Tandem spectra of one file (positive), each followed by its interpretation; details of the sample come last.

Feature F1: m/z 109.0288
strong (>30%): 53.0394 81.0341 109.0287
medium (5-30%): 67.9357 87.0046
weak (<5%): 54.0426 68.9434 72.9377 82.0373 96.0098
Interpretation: The ion is C6H5O2+. Confidence 1.00. Retention time: 0.8 min.
Ranked candidates: 1,4-benzoquinone, O=C1C=CC(=O)C=C1 as [M+H]+ 0.27 | 5-Hydroxymethyl-2-furancarboxaldehyde, O=Cc1ccc(CO)o1 as [M+H-H2O]+ 0.10 | 1,2-Benzoquinone, O=C1C=CC=CC1=O as [M+H]+ 0.06 | other 0.57

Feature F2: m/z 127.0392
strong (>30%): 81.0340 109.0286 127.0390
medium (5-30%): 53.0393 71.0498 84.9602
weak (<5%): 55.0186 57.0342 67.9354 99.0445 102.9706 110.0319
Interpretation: The ion is C6H7O3+. Confidence 1.00. Retention time: 1.1 min.

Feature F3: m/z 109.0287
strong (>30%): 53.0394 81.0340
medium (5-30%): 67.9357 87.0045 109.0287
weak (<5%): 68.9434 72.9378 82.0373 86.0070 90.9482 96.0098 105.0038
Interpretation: Main product ions: 81.0340 C5H5O+, 53.0394 C4H5+. The ion is C6H5O2+. Confidence 1.00. Retention time: 1.3 min.
Ranked candidates: 1,4-benzoquinone, O=C1C=CC(=O)C=C1 as [M+H]+ 0.27 | 5-Hydroxymethyl-2-furancarboxaldehyde, O=Cc1ccc(CO)o1 as [M+H-H2O]+ 0.10 | 1,2-Benzoquinone, O=C1C=CC=CC1=O as [M+H]+ 0.06 | other 0.57

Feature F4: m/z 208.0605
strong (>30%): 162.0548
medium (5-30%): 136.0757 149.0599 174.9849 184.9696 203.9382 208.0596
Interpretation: C10H10NO4+; most likely C10H9NO4 as [M+H]+. No structure assigned. Confidence 0.93. Retention time: 1.5 min.

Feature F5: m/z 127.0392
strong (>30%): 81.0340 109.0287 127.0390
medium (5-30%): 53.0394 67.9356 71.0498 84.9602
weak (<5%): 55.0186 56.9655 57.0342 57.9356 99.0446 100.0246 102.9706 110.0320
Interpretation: Assigned ions: 109.0287 C6H5O2+, 81.0340 C5H5O+. The ion is C6H7O3+. Confidence 1.00. Retention time: 1.6 min.

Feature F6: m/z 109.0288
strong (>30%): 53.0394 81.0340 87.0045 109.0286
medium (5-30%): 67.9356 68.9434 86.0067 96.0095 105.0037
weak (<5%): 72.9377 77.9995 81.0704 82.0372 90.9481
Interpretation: The ion is C6H5O2+. Confidence 1.00. Retention time: 1.9 min.
Ranked candidates: 1,4-benzoquinone, O=C1C=CC(=O)C=C1 as [M+H]+ 0.27 | 5-Hydroxymethyl-2-furancarboxaldehyde, O=Cc1ccc(CO)o1 as [M+H-H2O]+ 0.10 | 1,2-Benzoquinone, O=C1C=CC=CC1=O as [M+H]+ 0.06 | other 0.57

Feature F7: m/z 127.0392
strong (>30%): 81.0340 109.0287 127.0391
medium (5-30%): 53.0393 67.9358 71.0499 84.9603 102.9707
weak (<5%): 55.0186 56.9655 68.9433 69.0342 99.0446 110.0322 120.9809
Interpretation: The ion is C6H7O3+. Confidence 1.00. Retention time: 2.1 min.

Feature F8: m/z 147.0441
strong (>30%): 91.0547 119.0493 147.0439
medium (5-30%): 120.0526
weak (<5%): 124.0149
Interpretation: Peaks explained: 119.0493 C8H7O+, 91.0547 C7H7+. The ion is C9H7O2+. Confidence 1.00. Retention time: 2.6 min.

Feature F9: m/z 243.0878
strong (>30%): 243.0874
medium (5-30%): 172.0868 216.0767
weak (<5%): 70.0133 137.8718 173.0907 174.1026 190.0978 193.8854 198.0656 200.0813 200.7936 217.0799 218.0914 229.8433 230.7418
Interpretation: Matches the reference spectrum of lumichrome. Formula C12H10N4O2, ion [M+H]+, structure Cc1cc2nc3nc(O)nc(O)c3nc2cc1C. (Organoheterocyclic compounds > Pteridines and derivatives). Retention time: 3.2 min.

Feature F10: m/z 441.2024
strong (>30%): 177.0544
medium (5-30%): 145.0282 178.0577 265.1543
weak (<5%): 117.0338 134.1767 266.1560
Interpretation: Diferuloyl putrescine, C24H28N2O6, [M+H]+, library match (level 2). SMILES COc1cc(C=CC(=O)NCCCCNC(=O)C=Cc2ccc(O)c(OC)c2)ccc1O. (Benzenoids > Phenols). Retention time: 3.5 min.

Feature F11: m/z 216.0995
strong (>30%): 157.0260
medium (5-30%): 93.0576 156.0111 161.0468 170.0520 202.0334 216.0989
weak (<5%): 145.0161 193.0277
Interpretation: The ion is C11H15NNaO2+. This ion alone may not settle the call. Confidence 0.98. Retention time: 3.6 min.

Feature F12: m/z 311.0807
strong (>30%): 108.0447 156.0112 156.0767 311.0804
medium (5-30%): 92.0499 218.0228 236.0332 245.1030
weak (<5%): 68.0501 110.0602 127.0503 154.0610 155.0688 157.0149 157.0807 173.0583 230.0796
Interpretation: Assigned ions: 156.0767 C6H10N3O2+, 156.0112 C6H6NO2S+. [M+H]+ of Sulfadimethoxine (C12H14N4O4S); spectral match. O(C)c1nc(NS(=O)(=O)c2ccc(N)cc2)cc(OC)n1 The spectrum does not separate it from Sulfadoxine (COc1ncnc(NS(=O)(=O)c2ccc(N)cc2)c1OC). Retention time: 3.6 min.

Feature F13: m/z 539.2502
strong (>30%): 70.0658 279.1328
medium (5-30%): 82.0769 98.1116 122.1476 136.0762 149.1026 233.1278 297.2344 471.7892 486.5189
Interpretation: C28H35N4O7+; most likely C28H34N4O7 as [M+H]+. No structure assigned. Likely class: Carboxylic acids and derivatives. Confidence 0.95. Retention time: 4.1 min.
Ranked candidates for C28H34N4O7 [M+H]+: CC(=O)NC(C)C(=O)NC(Cc1ccccc1)C(=O)N1CCCC1C(=O)NC(Cc1ccc(O)cc1)C(=O)O (in silico) 0.17 | other 0.83

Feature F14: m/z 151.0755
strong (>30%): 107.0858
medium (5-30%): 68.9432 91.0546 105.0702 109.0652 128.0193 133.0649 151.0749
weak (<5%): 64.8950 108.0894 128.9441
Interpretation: Main product ions: 133.0649 C9H9O+, 109.0652 C7H9O+, 107.0858 C8H11+, 105.0702 C8H9+, 91.0546 C7H7+. C9H11O2+; most likely C9H10O2 as [M+H]+. No structure assigned. Confidence 0.97. Retention time: 4.1 min.
Ranked candidates for C9H10O2 [M+H]+: 3,4-Dimethylbenzoic acid, Cc1ccc(C(=O)O)cc1C 0.23 | Hydrocinnamic acid, O=C(O)CCc1ccccc1 0.09 | 3,5-dimethylbenzoic acid, Cc1cc(C)cc(C(=O)O)c1 0.08 | 2,3-dimethylbenzoic acid, Cc1cccc(C(=O)O)c1C 0.07 | 2,4-dimethylbenzoic acid, Cc1ccc(C(=O)O)c(C)c1 0.05 | other 0.48

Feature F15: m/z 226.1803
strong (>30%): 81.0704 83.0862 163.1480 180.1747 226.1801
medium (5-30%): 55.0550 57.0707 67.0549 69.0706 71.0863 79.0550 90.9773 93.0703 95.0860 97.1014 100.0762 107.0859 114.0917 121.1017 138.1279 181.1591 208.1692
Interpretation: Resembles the [M+H-H2O]+ spectrum of FA 13:1;O2 (m/z 227.1642); the precursor differs by +HN -O. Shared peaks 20, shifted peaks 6. That gives C13H24NO2+. Probably O replaced by NH (such as acid to amide); the site is not known. Treat the relationship as a lead only. Retention time: 4.3 min.

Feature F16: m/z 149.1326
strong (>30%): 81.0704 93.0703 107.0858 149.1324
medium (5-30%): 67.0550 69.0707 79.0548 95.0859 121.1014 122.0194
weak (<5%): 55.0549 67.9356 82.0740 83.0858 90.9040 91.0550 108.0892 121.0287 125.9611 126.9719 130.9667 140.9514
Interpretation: Assigned ions: 93.0703 C7H9+, 81.0704 C6H9+. The ion is C11H17+. Confidence 1.00. Retention time: 4.4 min.

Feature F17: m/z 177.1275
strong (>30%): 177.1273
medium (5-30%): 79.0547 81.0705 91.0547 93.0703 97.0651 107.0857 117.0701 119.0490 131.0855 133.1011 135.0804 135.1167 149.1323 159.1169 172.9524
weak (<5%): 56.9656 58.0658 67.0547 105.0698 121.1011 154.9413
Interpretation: The ion is C12H17O+. Confidence 1.00. Retention time: 4.4 min.

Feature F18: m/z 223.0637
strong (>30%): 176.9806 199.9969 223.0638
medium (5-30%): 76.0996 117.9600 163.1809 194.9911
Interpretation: No confident match or formula. Retention time: 4.7 min.

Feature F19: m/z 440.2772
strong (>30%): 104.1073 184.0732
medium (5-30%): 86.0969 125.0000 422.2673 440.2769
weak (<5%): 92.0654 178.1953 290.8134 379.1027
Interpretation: lysophosphatidylcholine; LPC 12:0; C20H42NO7P; [M+H]+. Retention time: 5.0 min.

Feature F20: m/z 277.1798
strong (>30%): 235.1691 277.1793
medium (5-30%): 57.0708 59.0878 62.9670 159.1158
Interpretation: Peaks explained: 235.1691 C15H23O2+, 57.0708 C4H9+. The ion is C17H25O3+. Confidence 0.96. Retention time: 5.1 min.
Ranked candidates for C17H24O3 [M+H]+: (2,6-ditert-butyl-4-formylphenyl) acetate, CC(=O)Oc1c(C(C)(C)C)cc(C=O)cc1C(C)(C)C 0.07 | C=C(C)Cc1c(O)cc(C(C)(C)C)c(OC(C)=O)c1C 0.04 | other 0.89

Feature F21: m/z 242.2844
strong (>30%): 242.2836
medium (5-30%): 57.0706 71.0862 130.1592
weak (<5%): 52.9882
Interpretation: The ion is C16H36N+. Likely class: Organonitrogen compounds. Confidence 1.00. Retention time: 5.3 min.

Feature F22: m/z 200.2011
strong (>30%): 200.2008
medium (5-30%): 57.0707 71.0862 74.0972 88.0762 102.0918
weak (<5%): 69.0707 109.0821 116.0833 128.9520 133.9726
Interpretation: C12H26NO+; most likely C12H25NO as [M+H]+. No structure assigned. Confidence 0.95. Retention time: 6.0 min.
Ranked candidates for C12H25NO [M+H]+: Dodecanamide, CCCCCCCCCCCC(N)=O 0.27 | 4-octylmorpholine, CCCCCCCCN1CCOCC1 0.06 | other 0.67

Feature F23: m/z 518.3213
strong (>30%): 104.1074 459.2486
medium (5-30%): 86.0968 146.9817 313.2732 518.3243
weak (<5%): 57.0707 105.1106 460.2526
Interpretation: [M+Na]+ of LPC 16:0, C24H50NO7P; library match, given at the level the spectrum supports. Retention time: 6.3 min.

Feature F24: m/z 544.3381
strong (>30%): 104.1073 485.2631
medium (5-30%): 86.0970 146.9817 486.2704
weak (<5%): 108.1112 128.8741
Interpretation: C26H52NNaO7P+; most likely C26H52NO7P as [M+Na]+. No structure assigned. Likely class: Glycerophospholipids. Confidence 0.99. Retention time: 6.4 min.

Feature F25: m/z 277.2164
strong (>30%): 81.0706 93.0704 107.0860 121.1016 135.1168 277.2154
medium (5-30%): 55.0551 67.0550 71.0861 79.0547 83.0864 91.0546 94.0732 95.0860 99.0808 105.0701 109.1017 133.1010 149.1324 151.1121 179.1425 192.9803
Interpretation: The ion is C18H29O2+. Likely class: Fatty Acyls. Confidence 1.00. Retention time: 6.5 min.

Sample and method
Mass spectrometer: Q Exactive
Study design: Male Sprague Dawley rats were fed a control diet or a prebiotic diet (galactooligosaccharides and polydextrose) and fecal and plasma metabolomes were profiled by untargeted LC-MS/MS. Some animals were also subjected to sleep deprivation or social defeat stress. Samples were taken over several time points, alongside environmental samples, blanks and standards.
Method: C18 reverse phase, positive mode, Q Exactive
Strain: Sprague Dawley
Extract: methanol-water methanol-water (1:1)
Run type: medium control
Dataset: ONR Primary - Stool and Plasma
